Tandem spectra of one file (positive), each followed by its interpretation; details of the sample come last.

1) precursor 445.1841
# strong (>30%)
119.0855 [C9H11+]
# medium (5-30%)
133.0645 [C9H9O+]; 137.0678; 149.0596 [C9H9O2+]
-> Composition C24H29O8+; not identified further. tR 278 s.

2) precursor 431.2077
# strong (>30%)
119.0854 [C9H11+]; 135.0800 [C9H11O+]
# medium (5-30%)
107.0854 [C8H11+]; 123.0415; 158.9643; 164.0445; 269.7780; 379.7399
-> Composition C24H31O7+; not identified further. tR 267 s.

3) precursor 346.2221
# strong (>30%)
286.2014 [C15H28NO4+ loss of C2H4O2]; 346.2220 [precursor]
# medium (5-30%)
55.0547 [C4H7+]; 100.0754 [C5H10NO+]; 151.1113 [C10H15O+]; 178.7808; 240.1956 [C14H26NO2+]; 250.1806 [C15H24NO2+ loss of C2H8O4]; 308.7413
-> Best ion formula, uncertain: C17H32NO6+. tR 182 s.

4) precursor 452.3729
# strong (>30%)
399.3252 [C27H43O2+ loss of 2 H2O + NH3]
# medium (5-30%)
81.0699 [C6H9+]; 109.1014 [C8H13+]; 121.1010 [C9H13+]; 135.1169 [C10H15+]; 147.1167 [C11H15+]; 163.1475 [C12H19+]; 229.1954 [C17H25+]; 381.3125; 400.3294
-> Composition C27H50NO4+; not identified further. Likely class: Steroids and steroid derivatives. tR 404 s.

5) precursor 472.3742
# strong (>30%)
472.3747 [precursor]
# medium (5-30%)
86.0965 [C5H12N+]; 91.8666; 114.0916 [C6H12NO+]; 140.1429 [C9H18N+]; 199.1805 [C11H23N2O+]; 320.6551; 395.3275 [C23H43N2O3+ loss of C2H7NO2]; 454.3639 [C25H48N3O4+ loss of H2O]; 455.3697
-> C25H50N3O5+ fits the precursor and fragments; [M+H]+ of C25H49N3O5. Structure not assigned. tR 200 s.

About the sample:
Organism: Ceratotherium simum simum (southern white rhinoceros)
Instrument: Q Exactive
Sample: health: healthy; latitude and longitude as deposited: 32.88 N, 117.23 W; extract: methanol-water (1:1); method: C18 reverse phase, positive ESI, Q Exactive; setting: zoo; sex: female; material: feces
Project: SD Zoo - Rhino fecal samples 2019
Keywords: Rhino, fecal
MassIVE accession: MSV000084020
